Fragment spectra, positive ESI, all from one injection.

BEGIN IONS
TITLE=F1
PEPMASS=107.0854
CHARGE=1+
107.0856 100 C8H11+ (precursor)
91.0543 77 C7H7+ (loss of CH4)
105.0700 39
79.0544 13 C6H7+ (loss of C2H4)
END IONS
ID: Ion formula C8H11+; adduct and structure open. Confidence 1.00. Retention time: 268 s.
Ranked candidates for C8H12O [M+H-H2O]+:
- 2,5-dimethylcyclohexa-2,4-dien-1-ol, CC1=CC=C(C)C(O)C1 7%
- 1,5-dimethylcyclohexa-2,4-dien-1-ol, CC1=CC=CC(C)(O)C1 6%
- 1,4-dimethylcyclohexa-2,4-dien-1-ol, CC1=CCC(C)(O)C=C1 5%
- none of these 82%

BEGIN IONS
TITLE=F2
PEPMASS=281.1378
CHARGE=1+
135.0804 100 C9H11O+
107.0856 49 C8H11+
85.0285 10 C4H5O2+
83.0493 10 C5H7O+
129.0546 10 C6H9O3+
111.0441 10 C6H7O2+
147.0652 8 C6H11O4+
119.0855 7 C9H11+
91.0390 7 C3H7O3+
81.0337 4 C5H5O+
END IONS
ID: Ion formula C15H21O5+; adduct and structure open. Confidence 0.99. Retention time: 269 s.
Ranked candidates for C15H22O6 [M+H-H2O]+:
- Cc1ccc(C2OC(CO)C(O)C(C(O)CO)O2)cc1C 9%
- Cc1ccc(C2OCC(O)C(C(O)C(O)CO)O2)c(C)c1 5%
- none of these 86%

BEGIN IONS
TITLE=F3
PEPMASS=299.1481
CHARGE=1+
135.0804 100 C9H11O+
107.0856 53 C8H11+
129.0546 48 C6H9O3+
111.0441 28 C6H7O2+
83.0493 27 C5H7O+
147.0652 25 C6H11O4+
85.0286 21 C4H5O2+
165.0758 14 C6H13O5+
103.0390 8 C4H7O3+
87.0442 8 C4H7O2+
99.0440 7 C5H7O2+
119.0856 6 C9H11+
END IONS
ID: Likely formula C15H22O6 ([M+H]+, ion C15H23O6+). Confidence 0.98. Retention time: 273 s.
Ranked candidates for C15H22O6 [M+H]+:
- Cc1ccc(C2OCC(O)C(C(O)C(O)CO)O2)cc1C 11%
- Cc1ccc(C2OC(CO)C(O)C(C(O)CO)O2)cc1C 8%
- Cc1ccc(C2OCC(O)C(C(O)C(O)CO)O2)c(C)c1 6%
- none of these 75%

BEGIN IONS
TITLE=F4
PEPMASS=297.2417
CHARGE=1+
279.2314 100 C18H31O2+ (loss of H2O)
81.0700 47 C6H9+
95.0856 46 C7H11+
261.2213 36 C18H29O+ (loss of 2 H2O)
121.1011 31 C9H13+
99.0804 29 C6H11O+
232.9284 28
109.1011 27 C8H13+
147.1170 26 C11H15+
123.1168 20 C9H15+
93.0699 19 C7H9+
139.1119 16 C9H15O+
297.2394 15 C18H33O3+ (precursor)
135.1165 14 C10H15+
END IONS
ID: Ion formula C18H33O3+; adduct and structure open. Confidence 1.00. Retention time: 273 s.

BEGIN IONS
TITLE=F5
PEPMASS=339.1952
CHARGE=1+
133.0647 100 C9H9O+
171.1168 46 C13H15+
145.1012 24 C11H13+
119.0855 12 C9H11+
156.0934 10 C12H12+•
189.1273 7 C13H17O+
END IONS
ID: Ion formula C22H27O3+; adduct and structure open. Class: Benzene and substituted derivatives. Confidence 1.00. Retention time: 277 s.

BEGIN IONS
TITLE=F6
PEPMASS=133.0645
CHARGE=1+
133.0649 100 C9H9O+ (precursor)
105.0700 47 C8H9+ (loss of CO)
123.0804 21
79.0544 16 C6H7+ (loss of C3H2O)
103.0543 6 C8H7+ (loss of CH2O)
END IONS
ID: Ion formula C9H9O+; adduct and structure open. Class: Benzene and substituted derivatives. Confidence 1.00. Retention time: 285 s.

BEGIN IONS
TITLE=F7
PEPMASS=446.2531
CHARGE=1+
133.0648 100 C9H9O+
281.1381 17 C15H21O5+
113.0597 13 C6H9O2+
263.1276 10 C15H19O4+
119.0855 9 C9H11+
131.0703 4 C6H11O3+
END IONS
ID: Likely formula C25H32O6 ([M+NH4]+, ion C25H36NO6+). Confidence 0.91. Retention time: 285 s.
Ranked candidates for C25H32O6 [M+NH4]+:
- Cc1ccc(C2OC3COC(c4ccc(C(C)C)cc4)OC3C(C(O)CO)O2)cc1C 18%
- Cc1ccc(C2OCC3OC(c4ccc(C(C)C)cc4)OC(C(O)CO)C3O2)cc1C 10%
- Cc1ccc(C2OC(C(O)CO)C3OC(c4ccc(C)c(C)c4)OC(C)C3O2)cc1C 5%
- none of these 67%

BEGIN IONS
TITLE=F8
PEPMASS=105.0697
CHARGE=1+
105.0700 100 C8H9+ (precursor)
79.0544 19 C6H7+ (loss of C2H2)
103.0544 12
95.0493 6
81.0336 1
END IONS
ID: Ion formula C8H9+; adduct and structure open. Confidence 1.00. Retention time: 286 s.

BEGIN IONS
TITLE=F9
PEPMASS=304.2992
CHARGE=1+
304.2996 100 C21H38N+ (precursor)
91.0543 38 C7H7+
212.2374 23 C14H30N+ (loss of C7H8)
113.0597 4
85.0650 2
END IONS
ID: [M]+ of C21H38N: Benzododecinium, CCCCCCCCCCCC[N+](C)(C)Cc1ccccc1, or an isomer much like it. Class: Benzene and substituted derivatives. Confidence 0.97. Retention time: 300 s.
Ranked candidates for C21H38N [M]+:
- Benzododecinium, CCCCCCCCCCCC[N+](C)(C)Cc1ccccc1 97%
- none of these 3%

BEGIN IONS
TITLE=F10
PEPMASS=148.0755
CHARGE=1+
148.0760 100 C9H10NO+ (precursor)
131.0493 9 C9H7O+ (loss of NH3)
120.0808 4 C8H10N+ (loss of CO)
79.0543 2 C6H7+ (loss of C3H3NO)
103.0542 2 C8H7+ (loss of CH3NO)
105.0697 2 C8H9+ (loss of HNCO)
END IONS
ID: Ion formula C9H10NO+; adduct and structure open. Confidence 1.00. Retention time: 300 s.

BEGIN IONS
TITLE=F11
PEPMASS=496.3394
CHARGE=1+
184.0734 100 C5H15NO4P+
104.1070 84 C5H14NO+
496.3398 21 C24H51NO7P+ (precursor)
86.0965 18 C5H12N+
478.3296 9 C24H49NO6P+ (loss of H2O)
124.9998 7 C2H6O4P+
END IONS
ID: LPC 16:0, C24H50NO7P, [M+H]+; lysophosphatidylcholine by its class-specific fragments. The spectrum gives chain length, not branching or attachment site. Retention time: 301 s.

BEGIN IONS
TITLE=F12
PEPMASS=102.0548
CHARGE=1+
102.0550 100 C4H8NO2+ (precursor)
84.0445 83 C4H6NO+ (loss of H2O)
79.0180 70
88.0232 29
85.0285 29 C4H5O2+ (loss of NH3)
END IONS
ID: Likely formula C4H7NO2 ([M+H]+, ion C4H8NO2+). Confidence 0.99. Retention time: 305 s.
Ranked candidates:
- .gamma.-Amino-.beta.-hydroxybutyric acid, NCC(O)CC(=O)O as [M+H-H2O]+ 19%
- 4-aminobut-2-enoic acid, NCC=CC(=O)O as [M+H]+ 4%
- 3-iminobutanoic acid, CC(=N)CC(=O)O as [M+H]+ 3%
- none of these 74%

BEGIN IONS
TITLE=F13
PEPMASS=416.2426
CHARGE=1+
133.0648 100 C9H9O+
119.0856 21 C9H11+
251.1277 16 C14H19O4+
END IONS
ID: Ion formula C24H34NO5+; adduct and structure open. Confidence 0.97. Retention time: 305 s.

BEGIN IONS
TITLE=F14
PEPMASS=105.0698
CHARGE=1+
105.0700 100 C8H9+ (precursor)
79.0545 19 C6H7+ (loss of C2H2)
103.0543 14
95.0494 5
END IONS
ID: Ion formula C8H9+; adduct and structure open. Confidence 1.00. Retention time: 307 s.

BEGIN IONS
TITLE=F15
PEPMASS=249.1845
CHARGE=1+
249.1849 100 C16H25O2+ (precursor)
193.1224 57 C12H17O2+ (loss of C4H8)
133.0648 27 C9H9O+
137.0601 8 C8H9O2+
END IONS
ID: Ion formula C16H25O2+; adduct and structure open. Confidence 1.00. Retention time: 309 s.

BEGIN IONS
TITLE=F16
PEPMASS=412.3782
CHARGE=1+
412.3784 100 C25H50NO3+ (precursor)
312.2891 75 C19H38NO2+
255.2316 51 C16H31O2+
102.0913 14 C5H12NO+
272.2581 12 C16H34NO2+
85.0649 5 C5H9O+
123.1167 4 C9H15+
84.0808 3 C5H10N+
END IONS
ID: Likely formula C25H49NO3 ([M+H]+, ion C25H50NO3+). Class: Fatty Acyls. Confidence 0.90. Retention time: 310 s.
Ranked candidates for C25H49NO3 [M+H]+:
- CCCCCCCCCCCCCC(=O)OCCN1C(C)(C)CC(O)CC1(C)C (in silico) 18%
- none of these 82%

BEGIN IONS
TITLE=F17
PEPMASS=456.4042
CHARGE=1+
456.4048 100 C27H54NO4+ (precursor)
312.2892 82 C19H38NO2+
255.2318 40 C16H31O2+
102.0914 11 C5H12NO+
272.2587 8 C16H34NO2+
85.0649 5 C5H9O+
123.1165 5 C9H15+
129.0910 5 C7H13O2+
END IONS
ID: Ion formula C27H54NO4+; adduct and structure open. Class: Fatty Acyls. Confidence 0.99. Retention time: 310 s.

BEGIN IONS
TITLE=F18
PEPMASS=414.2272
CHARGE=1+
119.0856 100 C9H11+
135.0805 12 C9H11O+
111.0441 10 C6H7O2+
263.1277 10 C15H19O4+
83.0494 5 C5H7O+
107.0856 5 C8H11+
END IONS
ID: Ion formula C24H32NO5+; adduct and structure open. Confidence 0.96. Retention time: 314 s.

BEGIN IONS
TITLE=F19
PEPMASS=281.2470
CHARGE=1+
97.1012 100 C7H13+
245.2264 89 C18H29+ (loss of 2 H2O)
83.0857 79 C6H11+
95.0856 62 C7H11+
263.2370 58 C18H31O+ (loss of H2O)
81.0701 57 C6H9+
111.1169 50 C8H15+
133.1012 46 C10H13+
109.1012 46 C8H13+
147.1169 39 C11H15+
161.1326 36
121.1013 34 C9H13+
135.1168 32 C10H15+
119.0855 31 C9H11+
END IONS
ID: Ion formula C18H33O2+; adduct and structure open. Class: Fatty Acyls. Confidence 1.00. Retention time: 316 s.

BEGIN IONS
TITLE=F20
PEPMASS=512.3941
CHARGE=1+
312.2892 100 C19H38NO2+
512.3945 56 C29H54NO6+ (precursor)
255.2317 50 C16H31O2+
123.1168 27 C9H15+
102.0914 21 C5H12NO+
81.0700 10 C6H9+
84.0809 4 C5H10N+
338.3055 4 C21H40NO2+
END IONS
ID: Tentative composition C29H54NO6+. Confidence 0.77. Retention time: 318 s.

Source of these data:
Sample origin: Homo sapiens
Instrument: Q Exactive
Study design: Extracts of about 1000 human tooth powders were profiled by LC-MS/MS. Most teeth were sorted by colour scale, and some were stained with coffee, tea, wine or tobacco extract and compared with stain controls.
Extract: methanol-water (1:1)
Clinical group: no disease reported
Method: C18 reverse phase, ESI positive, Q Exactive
Material: tooth powder
Dataset: phase2 1000 teeth
